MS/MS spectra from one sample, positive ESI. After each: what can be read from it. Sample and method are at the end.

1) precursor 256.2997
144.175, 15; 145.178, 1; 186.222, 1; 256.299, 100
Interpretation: Ion formula C17H38N+; adduct and structure open. Class: Organonitrogen compounds. tR 588 s.
Peak assignments: 256.299 C17H38N+ precursor; 186.222 C12H28N+ (C5H10 lost); 144.175 C9H22N+

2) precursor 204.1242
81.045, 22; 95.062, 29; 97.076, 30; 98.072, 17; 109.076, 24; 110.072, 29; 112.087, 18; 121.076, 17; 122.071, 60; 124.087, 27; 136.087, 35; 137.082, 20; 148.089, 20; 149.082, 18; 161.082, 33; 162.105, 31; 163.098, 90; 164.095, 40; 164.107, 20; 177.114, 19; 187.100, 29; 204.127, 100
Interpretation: Ion formula C10H14N5+; adduct and structure open. tR 588 s.
Peak assignments: 204.127 C10H14N5+ precursor; 187.100 C10H11N4+ (NH3 lost); 164.095 C7H10N5+ (C3H4 lost); 163.098 C8H11N4+ (C2H3N lost); 162.105 C9H12N3+ (CH2N2 lost); 161.082 C8H9N4+ (C2H5N lost); 149.082 C7H9N4+ (C3H5N lost); 148.089 C8H10N3+ (C2H4N2 lost); 137.082 C6H9N4+ (C4H5N lost); 136.087 C7H10N3+ (C3H4N2 lost); 124.087 C6H10N3+ (C4H4N2 lost); 122.071 C6H8N3+ (C4H6N2 lost); 121.076 C7H9N2+ (C3H5N3 lost); 112.087 C5H10N3+ (C5H4N2 lost); 110.072 C5H8N3+ (C5H6N2 lost); 109.076 C6H9N2+ (C4H5N3 lost); 98.072 C4H8N3+; 97.076 C5H9N2+; 95.062 C5H7N2+; 81.045 C4H5N2+

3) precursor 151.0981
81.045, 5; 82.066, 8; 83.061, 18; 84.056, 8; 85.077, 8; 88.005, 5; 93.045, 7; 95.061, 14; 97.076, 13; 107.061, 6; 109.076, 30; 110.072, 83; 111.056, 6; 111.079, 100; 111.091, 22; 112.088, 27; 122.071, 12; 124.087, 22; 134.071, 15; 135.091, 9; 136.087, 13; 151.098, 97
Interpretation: Ion formula C7H11N4+; adduct and structure open. tR 589 s.
Peak assignments: 151.098 C7H11N4+ precursor; 134.071 C7H8N3+ (NH3 lost); 124.087 C6H10N3+ (HCN lost); 122.071 C6H8N3+ (CH3N lost); 112.088 C5H10N3+ (C2HN lost); 111.091 C6H11N2+ (CN2 lost); 110.072 C5H8N3+ (C2H3N lost); 109.076 C6H9N2+ (CH2N2 lost); 107.061 C6H7N2+ (CH4N2 lost); 97.076 C5H9N2+ (C2H2N2 lost); 95.061 C5H7N2+ (C2H4N2 lost); 93.045 C5H5N2+ (C2H6N2 lost); 85.077 C4H9N2+ (C3H2N2 lost); 84.056 C3H6N3+ (C4H5N lost); 83.061 C4H7N2+ (C3H4N2 lost); 82.066 C5H8N+ (C2H3N3 lost); 81.045 C4H5N2+ (C3H6N2 lost)

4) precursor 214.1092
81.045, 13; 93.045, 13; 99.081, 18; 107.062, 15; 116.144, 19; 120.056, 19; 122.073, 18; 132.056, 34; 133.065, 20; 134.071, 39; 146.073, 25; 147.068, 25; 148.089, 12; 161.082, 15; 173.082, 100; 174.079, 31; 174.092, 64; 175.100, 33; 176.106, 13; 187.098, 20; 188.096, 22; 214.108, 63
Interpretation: Ion formula C11H12N5+; adduct and structure open. tR 589 s.
Peak assignments: 214.108 C11H12N5+ precursor; 188.096 C9H10N5+ (C2H2 lost); 187.098 C10H11N4+ (HCN lost); 175.100 C9H11N4+ (C2HN lost); 174.079 C8H8N5+ (C3H4 lost); 173.082 C9H9N4+ (C2H3N lost); 161.082 C8H9N4+ (C3H3N lost); 148.089 C8H10N3+ (C3H2N2 lost); 147.068 C7H7N4+ (C4H5N lost); 146.073 C8H8N3+ (C3H4N2 lost); 134.071 C7H8N3+ (C4H4N2 lost); 132.056 C7H6N3+ (C4H6N2 lost); 122.073 C6H8N3+ (C5H4N2 lost); 120.056 C6H6N3+ (C5H6N2 lost); 107.062 C6H7N2+; 93.045 C5H5N2+; 81.045 C4H5N2+

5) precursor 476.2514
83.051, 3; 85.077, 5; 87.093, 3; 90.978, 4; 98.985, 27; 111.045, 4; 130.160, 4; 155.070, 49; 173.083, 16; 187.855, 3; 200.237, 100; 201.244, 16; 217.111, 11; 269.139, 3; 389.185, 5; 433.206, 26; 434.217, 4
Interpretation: Unassigned. tR 589 s.

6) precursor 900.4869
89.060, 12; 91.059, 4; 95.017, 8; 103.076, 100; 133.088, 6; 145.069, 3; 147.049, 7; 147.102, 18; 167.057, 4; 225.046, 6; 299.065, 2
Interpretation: No annotation. tR 590 s.

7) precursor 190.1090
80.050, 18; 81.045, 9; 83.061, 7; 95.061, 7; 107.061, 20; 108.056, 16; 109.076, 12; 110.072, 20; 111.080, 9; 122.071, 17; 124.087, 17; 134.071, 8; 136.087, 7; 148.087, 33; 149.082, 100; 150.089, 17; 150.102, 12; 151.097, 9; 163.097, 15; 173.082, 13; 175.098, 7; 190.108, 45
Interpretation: Ion formula C9H12N5+; adduct and structure open. tR 591 s.
Peak assignments: 190.108 C9H12N5+ precursor; 173.082 C9H9N4+ (NH3 lost); 163.097 C8H11N4+ (HCN lost); 151.097 C7H11N4+ (C2HN lost); 150.102 C8H12N3+ (CN2 lost); 149.082 C7H9N4+ (C2H3N lost); 148.087 C8H10N3+ (CH2N2 lost); 136.087 C7H10N3+ (C2H2N2 lost); 134.071 C7H8N3+ (C2H4N2 lost); 124.087 C6H10N3+ (C3H2N2 lost); 122.071 C6H8N3+ (C3H4N2 lost); 110.072 C5H8N3+ (C4H4N2 lost); 109.076 C6H9N2+ (C3H3N3 lost); 108.056 C5H6N3+ (C4H6N2 lost); 107.061 C6H7N2+ (C3H5N3 lost); 95.061 C5H7N2+ (C4H5N3 lost); 83.061 C4H7N2+; 81.045 C4H5N2+; 80.050 C5H6N+

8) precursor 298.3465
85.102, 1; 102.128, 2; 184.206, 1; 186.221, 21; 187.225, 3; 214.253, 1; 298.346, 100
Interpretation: Ion formula C20H44N+; adduct and structure open. Class: Organonitrogen compounds. tR 592 s.
Peak assignments: 298.346 C20H44N+ precursor; 186.221 C12H28N+; 102.128 C6H16N+

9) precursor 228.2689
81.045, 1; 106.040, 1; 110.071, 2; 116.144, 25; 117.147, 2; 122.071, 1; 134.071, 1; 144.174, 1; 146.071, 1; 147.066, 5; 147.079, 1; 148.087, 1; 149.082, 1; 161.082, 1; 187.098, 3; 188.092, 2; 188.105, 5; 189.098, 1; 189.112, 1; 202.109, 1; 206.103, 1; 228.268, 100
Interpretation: Ion formula C15H34N+; adduct and structure open. Class: Organonitrogen compounds. tR 593 s.
Peak assignments: 228.268 C15H34N+ precursor; 116.144 C7H18N+

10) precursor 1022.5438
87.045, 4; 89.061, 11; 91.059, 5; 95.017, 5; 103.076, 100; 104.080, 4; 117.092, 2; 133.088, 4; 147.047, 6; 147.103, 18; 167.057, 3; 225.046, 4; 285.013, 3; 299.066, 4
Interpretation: Unknown. tR 593 s.

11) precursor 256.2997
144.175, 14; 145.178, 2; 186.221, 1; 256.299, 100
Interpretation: Ion formula C17H38N+; adduct and structure open. Class: Organonitrogen compounds. tR 593 s.
Peak assignments: 256.299 C17H38N+ precursor; 186.221 C12H28N+ (C5H10 lost); 144.175 C9H22N+

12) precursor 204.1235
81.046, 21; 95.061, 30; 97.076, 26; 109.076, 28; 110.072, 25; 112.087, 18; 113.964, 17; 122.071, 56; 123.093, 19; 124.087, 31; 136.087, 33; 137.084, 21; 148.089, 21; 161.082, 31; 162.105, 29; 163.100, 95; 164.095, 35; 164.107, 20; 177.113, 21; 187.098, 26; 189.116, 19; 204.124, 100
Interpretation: Ion formula C10H14N5+; adduct and structure open. tR 594 s.
Peak assignments: 204.124 C10H14N5+ precursor; 187.098 C10H11N4+ (NH3 lost); 164.095 C7H10N5+ (C3H4 lost); 163.100 C8H11N4+ (C2H3N lost); 162.105 C9H12N3+ (CH2N2 lost); 161.082 C8H9N4+ (C2H5N lost); 148.089 C8H10N3+ (C2H4N2 lost); 137.084 C6H9N4+ (C4H5N lost); 136.087 C7H10N3+ (C3H4N2 lost); 124.087 C6H10N3+ (C4H4N2 lost); 123.093 C7H11N2+ (C3H3N3 lost); 122.071 C6H8N3+ (C4H6N2 lost); 112.087 C5H10N3+ (C5H4N2 lost); 110.072 C5H8N3+ (C5H6N2 lost); 109.076 C6H9N2+ (C4H5N3 lost); 97.076 C5H9N2+; 95.061 C5H7N2+; 81.046 C4H5N2+

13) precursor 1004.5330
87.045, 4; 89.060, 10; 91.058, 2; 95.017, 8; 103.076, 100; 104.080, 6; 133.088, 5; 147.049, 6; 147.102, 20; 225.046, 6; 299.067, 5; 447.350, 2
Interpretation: No confident match or formula. tR 595 s.

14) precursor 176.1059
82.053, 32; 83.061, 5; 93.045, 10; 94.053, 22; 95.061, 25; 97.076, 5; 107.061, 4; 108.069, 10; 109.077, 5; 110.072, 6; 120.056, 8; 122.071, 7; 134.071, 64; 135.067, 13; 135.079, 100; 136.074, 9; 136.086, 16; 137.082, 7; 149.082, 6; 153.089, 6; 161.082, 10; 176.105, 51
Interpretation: No confident match or formula. tR 596 s.

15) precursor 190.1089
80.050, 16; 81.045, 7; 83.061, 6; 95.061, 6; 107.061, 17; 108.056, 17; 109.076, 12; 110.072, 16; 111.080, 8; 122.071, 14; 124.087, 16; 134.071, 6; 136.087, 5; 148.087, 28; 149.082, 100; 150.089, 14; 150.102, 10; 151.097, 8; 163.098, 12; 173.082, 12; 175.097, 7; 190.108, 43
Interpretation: Ion formula C9H12N5+; adduct and structure open. tR 597 s.
Peak assignments: 190.108 C9H12N5+ precursor; 173.082 C9H9N4+ (NH3 lost); 163.098 C8H11N4+ (HCN lost); 151.097 C7H11N4+ (C2HN lost); 150.102 C8H12N3+ (CN2 lost); 149.082 C7H9N4+ (C2H3N lost); 148.087 C8H10N3+ (CH2N2 lost); 136.087 C7H10N3+ (C2H2N2 lost); 134.071 C7H8N3+ (C2H4N2 lost); 124.087 C6H10N3+ (C3H2N2 lost); 122.071 C6H8N3+ (C3H4N2 lost); 110.072 C5H8N3+ (C4H4N2 lost); 109.076 C6H9N2+ (C3H3N3 lost); 108.056 C5H6N3+ (C4H6N2 lost); 107.061 C6H7N2+ (C3H5N3 lost); 95.061 C5H7N2+ (C4H5N3 lost); 83.061 C4H7N2+; 81.045 C4H5N2+; 80.050 C5H6N+

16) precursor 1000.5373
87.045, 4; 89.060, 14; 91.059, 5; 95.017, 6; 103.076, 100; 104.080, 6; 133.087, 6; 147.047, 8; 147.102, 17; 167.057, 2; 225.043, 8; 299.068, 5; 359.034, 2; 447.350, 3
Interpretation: Unassigned. tR 597 s.

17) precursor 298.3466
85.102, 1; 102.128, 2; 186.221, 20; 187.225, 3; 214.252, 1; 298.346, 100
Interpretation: Ion formula C20H44N+; adduct and structure open. Class: Organonitrogen compounds. tR 598 s.
Peak assignments: 298.346 C20H44N+ precursor; 186.221 C12H28N+; 102.128 C6H16N+

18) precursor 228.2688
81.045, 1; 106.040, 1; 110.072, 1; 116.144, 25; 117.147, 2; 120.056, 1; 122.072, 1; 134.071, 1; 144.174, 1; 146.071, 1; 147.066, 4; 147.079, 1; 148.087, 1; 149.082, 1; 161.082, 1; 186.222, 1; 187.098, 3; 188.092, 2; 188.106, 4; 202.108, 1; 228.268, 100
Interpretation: Ion formula C15H34N+; adduct and structure open. Class: Organonitrogen compounds. tR 598 s.
Peak assignments: 228.268 C15H34N+ precursor; 116.144 C7H18N+

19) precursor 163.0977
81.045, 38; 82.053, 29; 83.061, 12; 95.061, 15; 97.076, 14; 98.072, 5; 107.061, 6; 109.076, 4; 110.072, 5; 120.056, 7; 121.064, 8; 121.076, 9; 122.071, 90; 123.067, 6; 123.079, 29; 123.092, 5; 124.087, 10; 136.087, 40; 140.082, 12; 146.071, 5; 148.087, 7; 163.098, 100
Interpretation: Ion formula C8H11N4+; adduct and structure open. tR 598 s.
Peak assignments: 163.098 C8H11N4+ precursor; 146.071 C8H8N3+ (NH3 lost); 136.087 C7H10N3+ (HCN lost); 124.087 C6H10N3+ (C2HN lost); 123.092 C7H11N2+ (CN2 lost); 123.067 C5H7N4+ (C3H4 lost); 122.071 C6H8N3+ (C2H3N lost); 121.076 C7H9N2+ (CH2N2 lost); 120.056 C6H6N3+ (C2H5N lost); 110.072 C5H8N3+ (C3H3N lost); 109.076 C6H9N2+ (C2H2N2 lost); 107.061 C6H7N2+ (C2H4N2 lost); 98.072 C4H8N3+ (C4H3N lost); 97.076 C5H9N2+ (C3H2N2 lost); 95.061 C5H7N2+ (C3H4N2 lost); 83.061 C4H7N2+ (C4H4N2 lost); 81.045 C4H5N2+ (C4H6N2 lost)

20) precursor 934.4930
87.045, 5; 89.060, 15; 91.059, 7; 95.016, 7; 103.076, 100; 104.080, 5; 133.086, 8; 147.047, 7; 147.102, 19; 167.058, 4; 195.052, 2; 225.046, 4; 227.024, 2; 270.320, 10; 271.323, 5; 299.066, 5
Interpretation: Unassigned. tR 599 s.

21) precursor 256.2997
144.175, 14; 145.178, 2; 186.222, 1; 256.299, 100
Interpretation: Ion formula C17H38N+; adduct and structure open. Class: Organonitrogen compounds. tR 599 s.
Peak assignments: 256.299 C17H38N+ precursor; 186.222 C12H28N+ (C5H10 lost); 144.175 C9H22N+

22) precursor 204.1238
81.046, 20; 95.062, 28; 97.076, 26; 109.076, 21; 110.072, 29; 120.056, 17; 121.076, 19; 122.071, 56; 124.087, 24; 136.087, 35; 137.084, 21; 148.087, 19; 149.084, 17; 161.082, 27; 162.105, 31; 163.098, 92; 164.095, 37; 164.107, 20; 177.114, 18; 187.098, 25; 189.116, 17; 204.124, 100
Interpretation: Ion formula C10H14N5+; adduct and structure open. tR 600 s.
Peak assignments: 204.124 C10H14N5+ precursor; 187.098 C10H11N4+ (NH3 lost); 164.095 C7H10N5+ (C3H4 lost); 163.098 C8H11N4+ (C2H3N lost); 162.105 C9H12N3+ (CH2N2 lost); 161.082 C8H9N4+ (C2H5N lost); 149.084 C7H9N4+ (C3H5N lost); 148.087 C8H10N3+ (C2H4N2 lost); 137.084 C6H9N4+ (C4H5N lost); 136.087 C7H10N3+ (C3H4N2 lost); 124.087 C6H10N3+ (C4H4N2 lost); 122.071 C6H8N3+ (C4H6N2 lost); 121.076 C7H9N2+ (C3H5N3 lost); 120.056 C6H6N3+ (C4H8N2 lost); 110.072 C5H8N3+ (C5H6N2 lost); 109.076 C6H9N2+ (C4H5N3 lost); 97.076 C5H9N2+; 95.062 C5H7N2+; 81.046 C4H5N2+

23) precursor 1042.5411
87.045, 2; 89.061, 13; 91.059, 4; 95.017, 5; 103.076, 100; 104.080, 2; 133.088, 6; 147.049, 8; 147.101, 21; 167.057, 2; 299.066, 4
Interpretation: No annotation. tR 600 s.

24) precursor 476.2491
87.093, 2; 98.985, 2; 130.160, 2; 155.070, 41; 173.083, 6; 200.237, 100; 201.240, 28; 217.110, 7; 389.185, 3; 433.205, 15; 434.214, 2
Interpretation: Not annotated. tR 601 s.

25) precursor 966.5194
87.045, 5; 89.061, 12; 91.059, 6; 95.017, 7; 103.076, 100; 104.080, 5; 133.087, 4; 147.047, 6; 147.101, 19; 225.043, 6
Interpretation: No confident match or formula. tR 601 s.

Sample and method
MS platform: Q Exactive
Preparation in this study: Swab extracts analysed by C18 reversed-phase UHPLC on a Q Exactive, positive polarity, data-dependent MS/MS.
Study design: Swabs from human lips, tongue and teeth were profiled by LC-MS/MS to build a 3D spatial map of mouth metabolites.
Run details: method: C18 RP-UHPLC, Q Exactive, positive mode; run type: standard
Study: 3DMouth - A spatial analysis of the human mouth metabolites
Keywords: Human, Swab, Mouth, Teeth
